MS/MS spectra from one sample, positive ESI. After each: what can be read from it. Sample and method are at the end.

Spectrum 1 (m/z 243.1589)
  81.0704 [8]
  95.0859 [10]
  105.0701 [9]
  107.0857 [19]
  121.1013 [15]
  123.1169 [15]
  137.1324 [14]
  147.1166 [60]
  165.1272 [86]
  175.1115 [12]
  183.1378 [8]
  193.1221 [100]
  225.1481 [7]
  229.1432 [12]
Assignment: The ion is C13H23O4+. Retention 495 s.
Annotated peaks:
- m/z 81.0704 C6H9+
- m/z 95.0859 C7H11+
- m/z 105.0701 C8H9+
- m/z 107.0857 C8H11+
- m/z 137.1324 C10H17+
- m/z 147.1166 C11H15+
- m/z 165.1272 C11H17O+
- m/z 175.1115 C12H15O+
- m/z 183.1378 C11H19O2+
- m/z 193.1221 C12H17O2+
- m/z 225.1481 C13H21O3+
- m/z 229.1432 C12H21O4+

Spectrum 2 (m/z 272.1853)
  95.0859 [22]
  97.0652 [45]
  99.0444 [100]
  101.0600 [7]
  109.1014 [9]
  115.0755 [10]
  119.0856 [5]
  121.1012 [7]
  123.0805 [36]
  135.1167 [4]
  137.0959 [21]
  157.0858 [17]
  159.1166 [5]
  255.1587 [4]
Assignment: The ion is C14H26NO4+. Retention 496 s.
Annotated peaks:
- m/z 95.0859 C7H11+
- m/z 97.0652 C6H9O+
- m/z 99.0444 C5H7O2+
- m/z 101.0600 C5H9O2+
- m/z 109.1014 C8H13+
- m/z 115.0755 C6H11O2+
- m/z 119.0856 C9H11+
- m/z 157.0858 C8H13O3+
- m/z 159.1166 C12H15+
- m/z 255.1587 C14H23O4+

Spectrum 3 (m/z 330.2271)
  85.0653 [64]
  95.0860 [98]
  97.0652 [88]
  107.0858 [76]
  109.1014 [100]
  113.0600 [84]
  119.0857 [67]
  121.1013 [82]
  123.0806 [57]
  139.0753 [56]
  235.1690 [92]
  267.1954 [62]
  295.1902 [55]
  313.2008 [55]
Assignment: The ion is C17H32NO5+. Retention 498 s.
Annotated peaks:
- m/z 85.0653 C5H9O+
- m/z 95.0860 C7H11+
- m/z 97.0652 C6H9O+
- m/z 107.0858 C8H11+
- m/z 109.1014 C8H13+
- m/z 113.0600 C6H9O2+
- m/z 119.0857 C9H11+
- m/z 139.0753 C8H11O2+
- m/z 235.1690 C15H23O2+
- m/z 267.1954 C16H27O3+
- m/z 295.1902 C17H27O4+
- m/z 313.2008 C17H29O5+

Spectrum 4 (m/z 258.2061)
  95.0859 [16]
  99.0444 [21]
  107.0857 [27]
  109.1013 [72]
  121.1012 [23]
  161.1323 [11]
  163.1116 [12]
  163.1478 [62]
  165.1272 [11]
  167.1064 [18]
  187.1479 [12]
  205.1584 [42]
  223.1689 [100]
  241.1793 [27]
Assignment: Ion C14H28NO3+, likely [M+NH4]+ of C14H24O3; structure open. Retention 500 s.
Annotated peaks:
- m/z 95.0859 C7H11+
- m/z 99.0444 C5H7O2+
- m/z 107.0857 C8H11+
- m/z 109.1013 C8H13+
- m/z 161.1323 C12H17+
- m/z 163.1116 C11H15O+
- m/z 163.1478 C12H19+
- m/z 165.1272 C11H17O+
- m/z 187.1479 C14H19+
- m/z 205.1584 C14H21O+
- m/z 223.1689 C14H23O2+
- m/z 241.1793 C14H25O3+

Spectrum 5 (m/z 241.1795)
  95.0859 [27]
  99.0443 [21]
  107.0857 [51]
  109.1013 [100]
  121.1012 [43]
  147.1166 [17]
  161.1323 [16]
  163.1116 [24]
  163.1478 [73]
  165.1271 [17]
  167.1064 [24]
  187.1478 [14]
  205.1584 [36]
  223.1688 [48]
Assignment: Level 3: related to the [M+H]+ ion of 7-methylidene-10-oxo-4-propan-2-ylundec-5-enoic acid, C=C(C=CC(CCC(=O)O)C(C)C)CCC(C)=O, with -C (-12.0000 Da). Likely C14H24O3, observed as [M+H]+. The formula is firmer than the structure. May be an in-source fragment of scan 4. Retention 501 s.
Annotated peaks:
- m/z 95.0859 C7H11+
- m/z 99.0443 C5H7O2+
- m/z 107.0857 C8H11+
- m/z 109.1013 C8H13+
- m/z 147.1166 C11H15+
- m/z 161.1323 C12H17+
- m/z 163.1116 C11H15O+
- m/z 163.1478 C12H19+
- m/z 165.1271 C11H17O+
- m/z 167.1064 C10H15O2+
- m/z 187.1478 C14H19+
- m/z 205.1584 C14H21O+
- m/z 223.1688 C14H23O2+

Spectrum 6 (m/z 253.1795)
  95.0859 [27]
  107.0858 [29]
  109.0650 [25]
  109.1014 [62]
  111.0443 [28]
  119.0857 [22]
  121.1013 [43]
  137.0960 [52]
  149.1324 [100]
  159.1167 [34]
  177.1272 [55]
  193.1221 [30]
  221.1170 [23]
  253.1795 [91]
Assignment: The ion is C15H25O3+. Retention 502 s.
Annotated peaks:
- m/z 95.0859 C7H11+
- m/z 107.0858 C8H11+
- m/z 109.0650 C7H9O+
- m/z 109.1014 C8H13+
- m/z 111.0443 C6H7O2+
- m/z 119.0857 C9H11+
- m/z 149.1324 C11H17+
- m/z 159.1167 C12H15+
- m/z 177.1272 C12H17O+
- m/z 193.1221 C12H17O2+
- m/z 253.1795 C15H25O3+ (precursor)

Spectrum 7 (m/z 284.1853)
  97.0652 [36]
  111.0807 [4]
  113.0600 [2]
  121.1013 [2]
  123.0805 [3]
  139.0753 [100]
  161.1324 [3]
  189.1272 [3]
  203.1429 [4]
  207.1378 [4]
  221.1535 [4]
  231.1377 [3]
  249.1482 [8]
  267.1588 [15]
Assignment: Ion C15H26NO4+, likely [M+NH4]+ of C15H22O4; structure open. Retention 502 s.
Annotated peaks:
- m/z 97.0652 C6H9O+
- m/z 139.0753 C8H11O2+
- m/z 203.1429 C14H19O+
- m/z 207.1378 C13H19O2+
- m/z 249.1482 C15H21O3+
- m/z 267.1588 C15H23O4+

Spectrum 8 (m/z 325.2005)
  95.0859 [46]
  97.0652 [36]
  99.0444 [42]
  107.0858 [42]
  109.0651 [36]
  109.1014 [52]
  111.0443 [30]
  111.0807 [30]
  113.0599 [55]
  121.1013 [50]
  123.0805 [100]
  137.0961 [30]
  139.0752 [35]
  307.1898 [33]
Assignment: Tentative composition C18H29O5+. Retention 504 s.
Annotated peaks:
- m/z 95.0859 C7H11+
- m/z 97.0652 C6H9O+
- m/z 99.0444 C5H7O2+
- m/z 107.0858 C8H11+
- m/z 109.0651 C7H9O+
- m/z 109.1014 C8H13+
- m/z 111.0443 C6H7O2+
- m/z 111.0807 C7H11O+
- m/z 113.0599 C6H9O2+
- m/z 139.0752 C8H11O2+
- m/z 307.1898 C18H27O4+

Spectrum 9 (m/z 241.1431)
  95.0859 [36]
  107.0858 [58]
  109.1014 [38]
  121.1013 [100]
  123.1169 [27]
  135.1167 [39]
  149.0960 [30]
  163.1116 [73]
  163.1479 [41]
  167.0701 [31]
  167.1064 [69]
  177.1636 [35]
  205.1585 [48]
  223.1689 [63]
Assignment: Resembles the [M+H]+ spectrum of 3-[4-methyl-1-(2-methylpropanoyl)-3-oxocyclohexyl]butanoic acid (CC(C)C(=O)C1(C(C)CC(=O)O)CCC(C)C(=O)C1, m/z 269.1747); the precursor differs by -C2H4. That gives C13H20O4 ([M+H]+). The link is tentative. Retention 504 s.
Annotated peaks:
- m/z 95.0859 C7H11+
- m/z 107.0858 C8H11+
- m/z 109.1014 C8H13+
- m/z 149.0960 C10H13O+
- m/z 163.1116 C11H15O+
- m/z 163.1479 C12H19+
- m/z 167.1064 C10H15O2+

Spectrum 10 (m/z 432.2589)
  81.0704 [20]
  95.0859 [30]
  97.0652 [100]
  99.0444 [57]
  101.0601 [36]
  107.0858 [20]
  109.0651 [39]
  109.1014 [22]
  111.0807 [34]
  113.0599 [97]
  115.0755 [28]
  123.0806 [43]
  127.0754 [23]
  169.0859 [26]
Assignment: Ion C21H38NO8+, likely [M+NH4]+ of C21H34O8; structure open. Retention 504 s.
Annotated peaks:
- m/z 81.0704 C6H9+
- m/z 95.0859 C7H11+
- m/z 97.0652 C6H9O+
- m/z 99.0444 C5H7O2+
- m/z 101.0601 C5H9O2+
- m/z 107.0858 C8H11+
- m/z 109.0651 C7H9O+
- m/z 109.1014 C8H13+
- m/z 111.0807 C7H11O+
- m/z 113.0599 C6H9O2+
- m/z 115.0755 C6H11O2+
- m/z 127.0754 C7H11O2+
- m/z 169.0859 C9H13O3+

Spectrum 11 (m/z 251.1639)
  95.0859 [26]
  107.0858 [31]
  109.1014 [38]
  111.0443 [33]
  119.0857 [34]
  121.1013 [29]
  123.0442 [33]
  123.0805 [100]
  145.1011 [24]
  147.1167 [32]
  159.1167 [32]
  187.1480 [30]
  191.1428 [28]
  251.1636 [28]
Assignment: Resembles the [M+H-H2O]+ spectrum of 5-hydroxyculmorin (CC1(C)C(O)CCC2(C)C3C(O)CC2(C)C(O)C31, m/z 237.1849); the precursor differs by +O -H2. Ion formula C15H23O3+. Treat the relationship as a lead only. Retention 505 s.
Annotated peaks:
- m/z 95.0859 C7H11+
- m/z 107.0858 C8H11+
- m/z 109.1014 C8H13+
- m/z 111.0443 C6H7O2+
- m/z 119.0857 C9H11+
- m/z 123.0442 C7H7O2+
- m/z 145.1011 C11H13+
- m/z 147.1167 C11H15+
- m/z 159.1167 C12H15+
- m/z 191.1428 C13H19O+
- m/z 251.1636 C15H23O3+ (precursor)

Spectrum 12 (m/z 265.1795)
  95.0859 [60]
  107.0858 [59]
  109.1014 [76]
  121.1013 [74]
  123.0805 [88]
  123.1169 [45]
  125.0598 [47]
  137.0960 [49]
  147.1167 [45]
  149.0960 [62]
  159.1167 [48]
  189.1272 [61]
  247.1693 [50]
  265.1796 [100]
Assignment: The ion is C16H25O3+. Retention 505 s.
Annotated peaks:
- m/z 95.0859 C7H11+
- m/z 107.0858 C8H11+
- m/z 109.1014 C8H13+
- m/z 125.0598 C7H9O2+
- m/z 147.1167 C11H15+
- m/z 149.0960 C10H13O+
- m/z 159.1167 C12H15+
- m/z 189.1272 C13H17O+
- m/z 247.1693 C16H23O2+
- m/z 265.1796 C16H25O3+ (precursor)

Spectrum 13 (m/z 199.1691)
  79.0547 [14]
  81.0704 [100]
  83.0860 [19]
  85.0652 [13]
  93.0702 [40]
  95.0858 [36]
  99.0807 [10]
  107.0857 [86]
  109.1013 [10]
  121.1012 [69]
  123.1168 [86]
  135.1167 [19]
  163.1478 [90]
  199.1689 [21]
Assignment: The ion is C12H23O2+. Retention 507 s.
Annotated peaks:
- m/z 79.0547 C6H7+
- m/z 81.0704 C6H9+
- m/z 83.0860 C6H11+
- m/z 85.0652 C5H9O+
- m/z 93.0702 C7H9+
- m/z 95.0858 C7H11+
- m/z 99.0807 C6H11O+
- m/z 107.0857 C8H11+
- m/z 109.1013 C8H13+
- m/z 163.1478 C12H19+
- m/z 199.1689 C12H23O2+ (precursor)

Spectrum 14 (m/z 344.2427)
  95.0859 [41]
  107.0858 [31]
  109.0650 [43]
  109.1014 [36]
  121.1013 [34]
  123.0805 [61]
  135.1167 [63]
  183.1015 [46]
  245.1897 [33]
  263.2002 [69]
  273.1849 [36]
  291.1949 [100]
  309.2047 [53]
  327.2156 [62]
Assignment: Ion C18H34NO5+, likely [M+NH4]+ of C18H30O5; structure open. Retention 508 s.
Annotated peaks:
- m/z 95.0859 C7H11+
- m/z 107.0858 C8H11+
- m/z 109.0650 C7H9O+
- m/z 109.1014 C8H13+
- m/z 183.1015 C10H15O3+
- m/z 245.1897 C17H25O+
- m/z 263.2002 C17H27O2+
- m/z 273.1849 C18H25O2+
- m/z 291.1949 C18H27O3+

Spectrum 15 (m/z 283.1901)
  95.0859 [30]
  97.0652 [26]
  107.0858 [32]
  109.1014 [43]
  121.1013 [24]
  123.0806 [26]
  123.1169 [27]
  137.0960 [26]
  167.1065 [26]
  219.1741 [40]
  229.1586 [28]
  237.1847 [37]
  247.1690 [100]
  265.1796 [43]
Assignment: The ion is C16H27O4+. Retention 509 s.
Annotated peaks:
- m/z 95.0859 C7H11+
- m/z 97.0652 C6H9O+
- m/z 107.0858 C8H11+
- m/z 109.1014 C8H13+
- m/z 167.1065 C10H15O2+
- m/z 219.1741 C15H23O+
- m/z 229.1586 C16H21O+
- m/z 237.1847 C15H25O2+
- m/z 247.1690 C16H23O2+
- m/z 265.1796 C16H25O3+

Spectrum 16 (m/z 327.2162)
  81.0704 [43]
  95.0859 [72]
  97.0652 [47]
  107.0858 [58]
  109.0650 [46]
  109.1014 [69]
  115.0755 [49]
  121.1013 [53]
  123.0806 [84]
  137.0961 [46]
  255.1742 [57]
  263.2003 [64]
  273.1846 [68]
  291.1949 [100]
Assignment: The ion is C18H31O5+. May be an in-source fragment of scan 14. Retention 509 s.
Annotated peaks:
- m/z 81.0704 C6H9+
- m/z 95.0859 C7H11+
- m/z 97.0652 C6H9O+
- m/z 107.0858 C8H11+
- m/z 109.0650 C7H9O+
- m/z 109.1014 C8H13+
- m/z 115.0755 C6H11O2+
- m/z 255.1742 C18H23O+
- m/z 263.2003 C17H27O2+
- m/z 273.1846 C18H25O2+
- m/z 291.1949 C18H27O3+

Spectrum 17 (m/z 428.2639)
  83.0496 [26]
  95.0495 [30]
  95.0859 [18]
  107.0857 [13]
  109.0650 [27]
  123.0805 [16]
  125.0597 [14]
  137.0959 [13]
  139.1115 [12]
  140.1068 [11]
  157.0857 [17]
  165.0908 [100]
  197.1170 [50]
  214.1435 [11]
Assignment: The ion is C22H38NO7+. Retention 510 s.
Annotated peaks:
- m/z 83.0496 C5H7O+
- m/z 95.0495 C6H7O+
- m/z 95.0859 C7H11+
- m/z 107.0857 C8H11+
- m/z 109.0650 C7H9O+
- m/z 125.0597 C7H9O2+
- m/z 139.1115 C9H15O+
- m/z 140.1068 C8H14NO+
- m/z 157.0857 C8H13O3+
- m/z 165.0908 C10H13O2+
- m/z 197.1170 C11H17O3+
- m/z 214.1435 C11H20NO3+

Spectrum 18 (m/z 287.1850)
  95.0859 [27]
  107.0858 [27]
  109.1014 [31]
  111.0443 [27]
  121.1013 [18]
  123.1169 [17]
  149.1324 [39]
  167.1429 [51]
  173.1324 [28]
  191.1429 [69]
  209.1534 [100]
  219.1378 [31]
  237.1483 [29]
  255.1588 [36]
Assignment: Ion C15H27O5+, likely [M+H]+ of C15H26O5; structure open. Retention 510 s.
Annotated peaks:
- m/z 95.0859 C7H11+
- m/z 107.0858 C8H11+
- m/z 109.1014 C8H13+
- m/z 111.0443 C6H7O2+
- m/z 149.1324 C11H17+
- m/z 167.1429 C11H19O+
- m/z 173.1324 C13H17+
- m/z 191.1429 C13H19O+
- m/z 209.1534 C13H21O2+
- m/z 219.1378 C14H19O2+
- m/z 237.1483 C14H21O3+
- m/z 255.1588 C14H23O4+

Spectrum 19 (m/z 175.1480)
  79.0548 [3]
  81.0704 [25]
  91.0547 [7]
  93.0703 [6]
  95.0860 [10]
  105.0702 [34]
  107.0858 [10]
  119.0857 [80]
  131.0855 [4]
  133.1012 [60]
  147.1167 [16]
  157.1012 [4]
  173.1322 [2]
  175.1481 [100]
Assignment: The ion is C13H19+. Retention 511 s.
Annotated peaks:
- m/z 81.0704 C6H9+
- m/z 91.0547 C7H7+
- m/z 93.0703 C7H9+
- m/z 95.0860 C7H11+
- m/z 105.0702 C8H9+
- m/z 107.0858 C8H11+
- m/z 119.0857 C9H11+
- m/z 131.0855 C10H11+
- m/z 147.1167 C11H15+
- m/z 175.1481 C13H19+ (precursor)
Chance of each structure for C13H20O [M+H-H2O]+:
- 0.12 2,5,5-trimethyl-1,3,6,7-tetrahydronaphthalen-2-ol, CC1(O)CC=C2C(=CCCC2(C)C)C1
- 0.03 CC1=CC2=CC(O)CC(C)(C)C2CC1 (in silico)
- 0.85 other

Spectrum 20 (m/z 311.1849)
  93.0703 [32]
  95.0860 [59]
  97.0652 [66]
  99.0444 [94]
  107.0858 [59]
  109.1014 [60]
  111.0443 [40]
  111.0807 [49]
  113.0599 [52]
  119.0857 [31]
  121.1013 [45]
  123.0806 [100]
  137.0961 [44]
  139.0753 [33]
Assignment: The ion is C17H27O5+. Retention 511 s.
Annotated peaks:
- m/z 93.0703 C7H9+
- m/z 95.0860 C7H11+
- m/z 97.0652 C6H9O+
- m/z 99.0444 C5H7O2+
- m/z 107.0858 C8H11+
- m/z 109.1014 C8H13+
- m/z 111.0443 C6H7O2+
- m/z 111.0807 C7H11O+
- m/z 113.0599 C6H9O2+
- m/z 119.0857 C9H11+
- m/z 139.0753 C8H11O2+

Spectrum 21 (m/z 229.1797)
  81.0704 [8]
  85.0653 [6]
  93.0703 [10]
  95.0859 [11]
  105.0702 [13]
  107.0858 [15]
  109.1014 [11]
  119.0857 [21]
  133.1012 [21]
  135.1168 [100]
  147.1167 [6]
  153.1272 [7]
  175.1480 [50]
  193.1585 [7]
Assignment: Ion C13H25O3+, likely [M+H]+ of C13H24O3; structure open. Retention 511 s.
Annotated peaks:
- m/z 81.0704 C6H9+
- m/z 85.0653 C5H9O+
- m/z 93.0703 C7H9+
- m/z 95.0859 C7H11+
- m/z 105.0702 C8H9+
- m/z 107.0858 C8H11+
- m/z 109.1014 C8H13+
- m/z 119.0857 C9H11+
- m/z 147.1167 C11H15+
- m/z 153.1272 C10H17O+
- m/z 175.1480 C13H19+
- m/z 193.1585 C13H21O+

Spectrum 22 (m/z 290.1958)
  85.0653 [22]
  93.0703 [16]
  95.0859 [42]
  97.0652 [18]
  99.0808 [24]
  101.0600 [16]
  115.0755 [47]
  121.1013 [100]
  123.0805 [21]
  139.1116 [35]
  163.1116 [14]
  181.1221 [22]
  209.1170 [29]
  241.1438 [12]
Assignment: The ion is C14H28NO5+. Retention 512 s.
Annotated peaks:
- m/z 85.0653 C5H9O+
- m/z 93.0703 C7H9+
- m/z 95.0859 C7H11+
- m/z 97.0652 C6H9O+
- m/z 99.0808 C6H11O+
- m/z 101.0600 C5H9O2+
- m/z 115.0755 C6H11O2+
- m/z 139.1116 C9H15O+
- m/z 163.1116 C11H15O+
- m/z 181.1221 C11H17O2+
- m/z 209.1170 C12H17O3+
- m/z 241.1438 C13H21O4+

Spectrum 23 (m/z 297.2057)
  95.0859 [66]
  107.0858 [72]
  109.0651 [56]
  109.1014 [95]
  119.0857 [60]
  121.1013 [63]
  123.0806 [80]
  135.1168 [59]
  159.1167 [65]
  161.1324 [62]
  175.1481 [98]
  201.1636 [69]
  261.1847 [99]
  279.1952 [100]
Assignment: The ion is C17H29O4+. Retention 514 s.
Annotated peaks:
- m/z 95.0859 C7H11+
- m/z 107.0858 C8H11+
- m/z 109.0651 C7H9O+
- m/z 109.1014 C8H13+
- m/z 119.0857 C9H11+
- m/z 159.1167 C12H15+
- m/z 161.1324 C12H17+
- m/z 175.1481 C13H19+
- m/z 201.1636 C15H21+
- m/z 261.1847 C17H25O2+
- m/z 279.1952 C17H27O3+

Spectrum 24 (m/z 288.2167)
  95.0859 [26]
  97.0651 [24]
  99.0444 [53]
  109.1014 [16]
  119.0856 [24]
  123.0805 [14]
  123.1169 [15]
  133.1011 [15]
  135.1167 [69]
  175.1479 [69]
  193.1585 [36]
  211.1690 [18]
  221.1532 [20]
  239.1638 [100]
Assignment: The ion is C15H30NO4+. Retention 514 s.
Annotated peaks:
- m/z 95.0859 C7H11+
- m/z 97.0651 C6H9O+
- m/z 99.0444 C5H7O2+
- m/z 109.1014 C8H13+
- m/z 119.0856 C9H11+
- m/z 175.1479 C13H19+
- m/z 193.1585 C13H21O+
- m/z 211.1690 C13H23O2+
- m/z 221.1532 C14H21O2+
- m/z 239.1638 C14H23O3+

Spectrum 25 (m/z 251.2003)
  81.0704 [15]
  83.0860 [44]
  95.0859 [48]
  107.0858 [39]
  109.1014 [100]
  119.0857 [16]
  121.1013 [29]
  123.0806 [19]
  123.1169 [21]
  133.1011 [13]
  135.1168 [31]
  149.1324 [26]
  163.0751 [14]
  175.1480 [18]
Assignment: The ion is C16H27O2+. Retention 517 s.
Annotated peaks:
- m/z 81.0704 C6H9+
- m/z 83.0860 C6H11+
- m/z 95.0859 C7H11+
- m/z 107.0858 C8H11+
- m/z 109.1014 C8H13+
- m/z 119.0857 C9H11+
- m/z 149.1324 C11H17+
- m/z 175.1480 C13H19+

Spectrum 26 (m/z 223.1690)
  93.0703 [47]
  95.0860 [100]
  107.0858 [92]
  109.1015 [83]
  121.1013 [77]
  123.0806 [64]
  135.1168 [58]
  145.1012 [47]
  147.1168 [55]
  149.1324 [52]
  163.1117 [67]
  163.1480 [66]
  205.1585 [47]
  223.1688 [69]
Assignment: The ion is C14H23O2+. Retention 517 s.
Annotated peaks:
- m/z 93.0703 C7H9+
- m/z 95.0860 C7H11+
- m/z 107.0858 C8H11+
- m/z 109.1015 C8H13+
- m/z 145.1012 C11H13+
- m/z 147.1168 C11H15+
- m/z 149.1324 C11H17+
- m/z 163.1117 C11H15O+
- m/z 163.1480 C12H19+
- m/z 205.1585 C14H21O+
- m/z 223.1688 C14H23O2+ (precursor)

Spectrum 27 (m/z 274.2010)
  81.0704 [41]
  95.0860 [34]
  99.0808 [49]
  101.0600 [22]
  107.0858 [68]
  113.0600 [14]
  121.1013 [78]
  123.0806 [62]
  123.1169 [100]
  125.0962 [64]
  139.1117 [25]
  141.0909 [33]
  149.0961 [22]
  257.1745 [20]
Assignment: The ion is C14H28NO4+. Retention 518 s.
Annotated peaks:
- m/z 81.0704 C6H9+
- m/z 95.0860 C7H11+
- m/z 99.0808 C6H11O+
- m/z 101.0600 C5H9O2+
- m/z 107.0858 C8H11+
- m/z 113.0600 C6H9O2+
- m/z 139.1117 C9H15O+
- m/z 141.0909 C8H13O2+
- m/z 149.0961 C10H13O+
- m/z 257.1745 C14H25O4+

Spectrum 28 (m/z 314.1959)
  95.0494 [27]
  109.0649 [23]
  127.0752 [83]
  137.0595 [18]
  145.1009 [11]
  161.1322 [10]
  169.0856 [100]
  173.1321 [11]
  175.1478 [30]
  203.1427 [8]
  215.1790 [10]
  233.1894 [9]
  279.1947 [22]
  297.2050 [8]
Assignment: Ion C16H28NO5+, likely [M+NH4]+ of C16H24O5; structure open. Retention 518 s.
Annotated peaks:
- m/z 95.0494 C6H7O+
- m/z 109.0649 C7H9O+
- m/z 127.0752 C7H11O2+
- m/z 137.0595 C8H9O2+
- m/z 145.1009 C11H13+
- m/z 161.1322 C12H17+
- m/z 169.0856 C9H13O3+
- m/z 173.1321 C13H17+
- m/z 175.1478 C13H19+
- m/z 203.1427 C14H19O+

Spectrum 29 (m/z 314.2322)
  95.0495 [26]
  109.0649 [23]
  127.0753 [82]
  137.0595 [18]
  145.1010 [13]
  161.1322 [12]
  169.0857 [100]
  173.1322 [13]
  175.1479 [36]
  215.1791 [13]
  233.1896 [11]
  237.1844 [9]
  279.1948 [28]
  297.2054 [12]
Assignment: The ion is C17H32NO4+. Retention 519 s.
Annotated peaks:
- m/z 95.0495 C6H7O+
- m/z 109.0649 C7H9O+
- m/z 127.0753 C7H11O2+
- m/z 137.0595 C8H9O2+
- m/z 145.1010 C11H13+
- m/z 161.1322 C12H17+
- m/z 169.0857 C9H13O3+
- m/z 215.1791 C16H23+
- m/z 233.1896 C16H25O+
- m/z 237.1844 C15H25O2+
- m/z 279.1948 C17H27O3+
- m/z 297.2054 C17H29O4+

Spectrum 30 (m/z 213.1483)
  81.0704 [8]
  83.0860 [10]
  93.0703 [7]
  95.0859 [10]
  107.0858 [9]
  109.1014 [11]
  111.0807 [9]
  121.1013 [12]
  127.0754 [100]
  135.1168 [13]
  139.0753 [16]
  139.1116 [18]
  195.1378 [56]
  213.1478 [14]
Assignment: The ion is C12H21O3+. Retention 522 s.
Annotated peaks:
- m/z 81.0704 C6H9+
- m/z 83.0860 C6H11+
- m/z 93.0703 C7H9+
- m/z 95.0859 C7H11+
- m/z 107.0858 C8H11+
- m/z 109.1014 C8H13+
- m/z 111.0807 C7H11O+
- m/z 127.0754 C7H11O2+
- m/z 139.0753 C8H11O2+
- m/z 139.1116 C9H15O+
- m/z 195.1378 C12H19O2+
- m/z 213.1478 C12H21O3+ (precursor)

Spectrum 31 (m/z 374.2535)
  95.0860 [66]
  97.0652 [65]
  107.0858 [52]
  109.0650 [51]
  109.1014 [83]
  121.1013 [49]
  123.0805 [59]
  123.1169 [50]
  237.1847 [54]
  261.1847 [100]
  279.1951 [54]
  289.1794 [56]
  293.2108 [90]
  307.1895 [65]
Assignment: Ion C19H36NO6+, likely [M+NH4]+ of C19H32O6; structure open. Retention 522 s.
Annotated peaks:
- m/z 95.0860 C7H11+
- m/z 97.0652 C6H9O+
- m/z 107.0858 C8H11+
- m/z 109.0650 C7H9O+
- m/z 109.1014 C8H13+
- m/z 237.1847 C15H25O2+
- m/z 261.1847 C17H25O2+
- m/z 279.1951 C17H27O3+
- m/z 289.1794 C18H25O3+
- m/z 293.2108 C18H29O3+

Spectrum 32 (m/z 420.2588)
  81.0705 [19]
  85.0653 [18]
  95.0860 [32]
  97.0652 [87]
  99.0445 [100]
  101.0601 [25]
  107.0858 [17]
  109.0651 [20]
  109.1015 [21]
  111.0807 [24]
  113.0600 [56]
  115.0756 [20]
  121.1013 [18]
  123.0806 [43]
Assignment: Ion C20H38NO8+, likely [M+NH4]+ of C20H34O8; structure open. Retention 522 s.
Annotated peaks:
- m/z 81.0705 C6H9+
- m/z 85.0653 C5H9O+
- m/z 95.0860 C7H11+
- m/z 97.0652 C6H9O+
- m/z 99.0445 C5H7O2+
- m/z 101.0601 C5H9O2+
- m/z 107.0858 C8H11+
- m/z 109.0651 C7H9O+
- m/z 109.1015 C8H13+
- m/z 111.0807 C7H11O+
- m/z 113.0600 C6H9O2+
- m/z 115.0756 C6H11O2+

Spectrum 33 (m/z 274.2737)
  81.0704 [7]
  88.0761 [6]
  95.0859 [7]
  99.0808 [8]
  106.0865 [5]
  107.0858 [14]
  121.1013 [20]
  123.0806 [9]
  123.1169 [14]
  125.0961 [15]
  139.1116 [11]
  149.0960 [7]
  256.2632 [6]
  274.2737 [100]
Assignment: The ion is C16H36NO2+. Retention 523 s.
Annotated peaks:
- m/z 81.0704 C6H9+
- m/z 95.0859 C7H11+
- m/z 99.0808 C6H11O+
- m/z 107.0858 C8H11+
- m/z 139.1116 C9H15O+
- m/z 256.2632 C16H34NO+
- m/z 274.2737 C16H36NO2+ (precursor)

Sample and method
Source given for the study: environmental samples
Mass spectrometer: Q Exactive
Material: seawater dissolved organic matter
Extract: solid-phase extraction, PPL cartridge
Setting: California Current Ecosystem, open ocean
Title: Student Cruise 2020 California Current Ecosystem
Keywords: DOM, Ocean, CCE
Accession: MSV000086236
